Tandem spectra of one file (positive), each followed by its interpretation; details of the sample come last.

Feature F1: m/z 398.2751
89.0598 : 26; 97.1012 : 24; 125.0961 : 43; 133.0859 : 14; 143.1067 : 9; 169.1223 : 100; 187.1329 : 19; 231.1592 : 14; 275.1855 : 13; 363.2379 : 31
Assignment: Likely formula C18H36O8 ([M+NH4]+, ion C18H40NO8+). (p = 1.00). Retention time: 6.1 min.
Peak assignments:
m/z 363.2379 C18H35O7+
m/z 187.1329 C10H19O3+
m/z 169.1223 C10H17O2+
m/z 143.1067 C8H15O2+
m/z 133.0859 C6H13O3+
m/z 125.0961 C8H13O+
m/z 97.1012 C7H13+
m/z 89.0598 C4H9O2+

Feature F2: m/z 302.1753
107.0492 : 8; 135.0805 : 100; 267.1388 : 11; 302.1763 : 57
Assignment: Ion formula C18H24NO3+; adduct and structure open. Likely class: Benzene and substituted derivatives. (p = 1.00). Retention time: 6.0 min.
Peak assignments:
m/z 302.1763 C18H24NO3+ (precursor)
m/z 267.1388 C18H19O2+
m/z 135.0805 C9H11O+
m/z 107.0492 C7H7O+

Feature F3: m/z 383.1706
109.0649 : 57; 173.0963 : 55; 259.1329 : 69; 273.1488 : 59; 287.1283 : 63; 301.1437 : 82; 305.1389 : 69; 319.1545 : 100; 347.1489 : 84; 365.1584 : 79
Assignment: Not annotated. Retention time: 5.9 min.

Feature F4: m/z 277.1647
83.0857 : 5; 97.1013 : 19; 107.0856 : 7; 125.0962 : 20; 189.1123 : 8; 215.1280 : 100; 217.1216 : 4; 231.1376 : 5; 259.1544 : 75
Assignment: Likely formula C13H24O6 ([M+H]+, ion C13H25O6+). (p = 0.98). Retention time: 5.8 min.
Chance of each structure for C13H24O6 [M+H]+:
0.48 bis(2-hydroxyethyl) nonanedioate, O=C(CCCCCCCC(=O)OCCO)OCCO
0.10 9-[2-(2-hydroxyethoxy)ethoxy]-9-oxononanoic acid, O=C(O)CCCCCCCC(=O)OCCOCCO
0.42 other
Peak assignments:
m/z 259.1544 C13H23O5+
m/z 215.1280 C11H19O4+
m/z 189.1123 C9H17O4+
m/z 125.0962 C8H13O+
m/z 107.0856 C8H11+
m/z 97.1013 C7H13+
m/z 83.0857 C6H11+

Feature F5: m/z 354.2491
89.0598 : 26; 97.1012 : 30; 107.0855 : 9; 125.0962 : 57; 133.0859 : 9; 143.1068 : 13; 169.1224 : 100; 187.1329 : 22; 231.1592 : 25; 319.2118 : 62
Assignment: Likely formula C16H32O7 ([M+NH4]+, ion C16H36NO7+). (p = 1.00). Retention time: 5.9 min.
Peak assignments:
m/z 319.2118 C16H31O6+
m/z 187.1329 C10H19O3+
m/z 169.1224 C10H17O2+
m/z 143.1068 C8H15O2+
m/z 133.0859 C6H13O3+
m/z 125.0962 C8H13O+
m/z 107.0855 C8H11+
m/z 97.1012 C7H13+
m/z 89.0598 C4H9O2+

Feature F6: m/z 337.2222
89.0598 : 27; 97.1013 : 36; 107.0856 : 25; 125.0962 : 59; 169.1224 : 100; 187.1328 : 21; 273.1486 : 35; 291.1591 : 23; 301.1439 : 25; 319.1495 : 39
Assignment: Likely formula C16H32O7 ([M+H]+, ion C16H33O7+). (p = 0.99). Retention time: 5.9 min.
Peak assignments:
m/z 187.1328 C10H19O3+
m/z 169.1224 C10H17O2+
m/z 125.0962 C8H13O+
m/z 107.0856 C8H11+
m/z 97.1013 C7H13+
m/z 89.0598 C4H9O2+

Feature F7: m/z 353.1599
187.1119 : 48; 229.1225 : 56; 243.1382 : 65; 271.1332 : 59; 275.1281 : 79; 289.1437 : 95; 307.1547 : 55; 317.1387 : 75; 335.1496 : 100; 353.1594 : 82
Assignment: Likely formula C18H24O7 ([M+H]+, ion C18H25O7+). (p = 0.87). Retention time: 5.8 min.
Peak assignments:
m/z 353.1594 C18H25O7+ (precursor)
m/z 335.1496 C18H23O6+
m/z 317.1387 C18H21O5+
m/z 307.1547 C17H23O5+
m/z 289.1437 C17H21O4+
m/z 275.1281 C16H19O4+
m/z 271.1332 C17H19O3+
m/z 243.1382 C16H19O2+
m/z 229.1225 C15H17O2+
m/z 187.1119 C13H15O+

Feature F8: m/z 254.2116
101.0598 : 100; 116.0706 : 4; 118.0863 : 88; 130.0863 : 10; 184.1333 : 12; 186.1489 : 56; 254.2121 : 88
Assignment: Ion formula C15H28NO2+; adduct and structure open. (p = 1.00). Retention time: 6.0 min.
Peak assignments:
m/z 254.2121 C15H28NO2+ (precursor)
m/z 186.1489 C10H20NO2+
m/z 184.1333 C10H18NO2+
m/z 130.0863 C6H12NO2+
m/z 118.0863 C5H12NO2+
m/z 116.0706 C5H10NO2+
m/z 101.0598 C5H9O2+

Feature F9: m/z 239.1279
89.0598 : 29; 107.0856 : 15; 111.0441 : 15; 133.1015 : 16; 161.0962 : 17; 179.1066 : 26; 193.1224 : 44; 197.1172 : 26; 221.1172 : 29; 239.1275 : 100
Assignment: Likely formula C13H18O4 ([M+H]+, ion C13H19O4+). (p = 0.92). Retention time: 6.0 min.
Peak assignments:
m/z 239.1275 C13H19O4+ (precursor)
m/z 221.1172 C13H17O3+
m/z 197.1172 C11H17O3+
m/z 193.1224 C12H17O2+
m/z 179.1066 C11H15O2+
m/z 161.0962 C11H13O+
m/z 133.1015 C10H13+
m/z 111.0441 C6H7O2+
m/z 107.0856 C8H11+
m/z 89.0598 C4H9O2+

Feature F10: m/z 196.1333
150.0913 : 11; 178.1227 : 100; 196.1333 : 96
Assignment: Ion formula C11H18NO2+; adduct and structure open. (p = 1.00). Retention time: 6.0 min.
Peak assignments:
m/z 196.1333 C11H18NO2+ (precursor)
m/z 178.1227 C11H16NO+
m/z 150.0913 C9H12NO+

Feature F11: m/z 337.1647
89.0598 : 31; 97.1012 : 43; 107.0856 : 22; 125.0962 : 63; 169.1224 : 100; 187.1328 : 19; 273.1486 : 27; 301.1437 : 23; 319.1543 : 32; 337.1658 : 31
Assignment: Ion formula C18H25O6+; adduct and structure open. (p = 0.99). Retention time: 5.9 min.
Peak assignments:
m/z 337.1658 C18H25O6+ (precursor)
m/z 319.1543 C18H23O5+
m/z 301.1437 C18H21O4+
m/z 273.1486 C17H21O3+
m/z 187.1328 C10H19O3+
m/z 169.1224 C10H17O2+
m/z 125.0962 C8H13O+
m/z 107.0856 C8H11+
m/z 97.1012 C7H13+
m/z 89.0598 C4H9O2+

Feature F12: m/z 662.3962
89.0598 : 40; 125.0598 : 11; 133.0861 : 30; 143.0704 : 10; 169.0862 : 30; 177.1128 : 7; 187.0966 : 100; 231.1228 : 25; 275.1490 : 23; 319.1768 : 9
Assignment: Likely formula C29H56O15 ([M+NH4]+, ion C29H60NO15+). (p = 0.91). Retention time: 6.0 min.
Chance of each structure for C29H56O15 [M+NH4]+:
0.06 O=C(O)CCCCCC(=O)OCCOCCOCCOCCOCCOCCOCCOCCOCCOCCOCCO (in silico)
0.04 O=C(CCCCCC(=O)OCCOCCOCCOCCOCCOCCO)OCCOCCOCCOCCOCCO (in silico)
0.90 other
Peak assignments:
m/z 275.1490 C13H23O6+
m/z 231.1228 C11H19O5+
m/z 187.0966 C9H15O4+
m/z 177.1128 C8H17O4+
m/z 169.0862 C9H13O3+
m/z 143.0704 C7H11O3+
m/z 133.0861 C6H13O3+
m/z 125.0598 C7H9O2+
m/z 89.0598 C4H9O2+

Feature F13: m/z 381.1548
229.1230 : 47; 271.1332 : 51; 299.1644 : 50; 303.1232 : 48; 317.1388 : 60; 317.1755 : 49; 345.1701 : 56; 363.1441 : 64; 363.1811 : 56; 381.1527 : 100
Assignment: Likely formula C19H24O8 ([M+H]+, ion C19H25O8+). (p = 0.94). Retention time: 6.0 min.
Peak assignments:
m/z 381.1527 C19H25O8+ (precursor)
m/z 363.1441 C19H23O7+
m/z 317.1388 C18H21O5+
m/z 303.1232 C17H19O5+
m/z 271.1332 C17H19O3+
m/z 229.1230 C15H17O2+

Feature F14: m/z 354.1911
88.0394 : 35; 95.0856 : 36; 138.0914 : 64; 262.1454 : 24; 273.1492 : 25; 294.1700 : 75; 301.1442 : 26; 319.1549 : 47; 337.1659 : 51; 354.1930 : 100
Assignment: Ion formula C18H28NO6+; adduct and structure open. (p = 1.00). Retention time: 5.8 min.
Peak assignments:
m/z 354.1930 C18H28NO6+ (precursor)
m/z 319.1549 C18H23O5+
m/z 301.1442 C18H21O4+
m/z 294.1700 C16H24NO4+
m/z 273.1492 C17H21O3+
m/z 95.0856 C7H11+

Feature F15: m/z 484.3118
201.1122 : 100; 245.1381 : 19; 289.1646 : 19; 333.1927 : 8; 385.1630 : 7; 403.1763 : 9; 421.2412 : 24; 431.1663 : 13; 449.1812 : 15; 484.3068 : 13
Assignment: Likely formula C22H42O10 ([M+NH4]+, ion C22H46NO10+). (p = 0.93). Retention time: 5.9 min.
Peak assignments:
m/z 484.3068 C22H46NO10+ (precursor)
m/z 245.1381 C12H21O5+
m/z 201.1122 C10H17O4+

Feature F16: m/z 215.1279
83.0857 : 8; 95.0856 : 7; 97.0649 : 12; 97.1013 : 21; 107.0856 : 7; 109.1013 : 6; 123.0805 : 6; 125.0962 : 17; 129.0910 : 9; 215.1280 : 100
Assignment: Ion formula C11H19O4+; adduct and structure open. (p = 1.00). Retention time: 5.8 min.
Peak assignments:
m/z 215.1280 C11H19O4+ (precursor)
m/z 129.0910 C7H13O2+
m/z 125.0962 C8H13O+
m/z 123.0805 C8H11O+
m/z 109.1013 C8H13+
m/z 107.0856 C8H11+
m/z 97.1013 C7H13+
m/z 97.0649 C6H9O+
m/z 95.0856 C7H11+
m/z 83.0857 C6H11+

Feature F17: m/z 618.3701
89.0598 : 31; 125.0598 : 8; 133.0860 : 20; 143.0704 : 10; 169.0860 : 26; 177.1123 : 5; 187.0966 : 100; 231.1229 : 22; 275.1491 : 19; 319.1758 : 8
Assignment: Likely formula C27H52O14 ([M+NH4]+, ion C27H56NO14+). (p = 0.96). Retention time: 5.8 min.
Chance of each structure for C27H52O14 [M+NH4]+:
0.16 O=C(O)CCCCCC(=O)OCCOCCOCCOCCOCCOCCOCCOCCOCCOCCO (in silico)
0.84 other
Peak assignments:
m/z 319.1758 C15H27O7+
m/z 275.1491 C13H23O6+
m/z 231.1229 C11H19O5+
m/z 187.0966 C9H15O4+
m/z 177.1123 C8H17O4+
m/z 169.0860 C9H13O3+
m/z 143.0704 C7H11O3+
m/z 133.0860 C6H13O3+
m/z 125.0598 C7H9O2+
m/z 89.0598 C4H9O2+

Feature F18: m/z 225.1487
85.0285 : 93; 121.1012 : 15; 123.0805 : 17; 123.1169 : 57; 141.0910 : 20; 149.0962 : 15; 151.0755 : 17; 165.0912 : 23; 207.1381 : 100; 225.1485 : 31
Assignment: Ion formula C13H21O3+; adduct and structure open. (p = 1.00). Retention time: 5.9 min.
Peak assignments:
m/z 225.1485 C13H21O3+ (precursor)
m/z 207.1381 C13H19O2+
m/z 165.0912 C10H13O2+
m/z 151.0755 C9H11O2+
m/z 149.0962 C10H13O+
m/z 141.0910 C8H13O2+
m/z 123.1169 C9H15+
m/z 123.0805 C8H11O+
m/z 121.1012 C9H13+
m/z 85.0285 C4H5O2+

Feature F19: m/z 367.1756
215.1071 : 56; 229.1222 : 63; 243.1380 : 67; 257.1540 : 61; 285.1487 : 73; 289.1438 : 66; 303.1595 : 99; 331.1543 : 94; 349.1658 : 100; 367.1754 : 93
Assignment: Likely formula C19H26O7 ([M+H]+, ion C19H27O7+). (p = 0.93). Retention time: 6.0 min.
Peak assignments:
m/z 367.1754 C19H27O7+ (precursor)
m/z 349.1658 C19H25O6+
m/z 331.1543 C19H23O5+
m/z 303.1595 C18H23O4+
m/z 289.1438 C17H21O4+
m/z 285.1487 C18H21O3+
m/z 257.1540 C17H21O2+
m/z 243.1380 C16H19O2+
m/z 229.1222 C15H17O2+
m/z 215.1071 C14H15O2+

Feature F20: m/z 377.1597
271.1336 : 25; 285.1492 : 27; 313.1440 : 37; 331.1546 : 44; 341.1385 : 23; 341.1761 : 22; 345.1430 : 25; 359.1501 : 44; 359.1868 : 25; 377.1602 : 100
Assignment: Ion formula C20H25O7+; adduct and structure open. (p = 1.00). Retention time: 5.9 min.
Peak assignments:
m/z 377.1602 C20H25O7+ (precursor)
m/z 359.1501 C20H23O6+
m/z 341.1385 C20H21O5+
m/z 331.1546 C19H23O5+
m/z 313.1440 C19H21O4+
m/z 285.1492 C18H21O3+
m/z 271.1336 C17H19O3+

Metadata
Source given for the study: environmental samples
Mass spectrometer: Q Exactive
Study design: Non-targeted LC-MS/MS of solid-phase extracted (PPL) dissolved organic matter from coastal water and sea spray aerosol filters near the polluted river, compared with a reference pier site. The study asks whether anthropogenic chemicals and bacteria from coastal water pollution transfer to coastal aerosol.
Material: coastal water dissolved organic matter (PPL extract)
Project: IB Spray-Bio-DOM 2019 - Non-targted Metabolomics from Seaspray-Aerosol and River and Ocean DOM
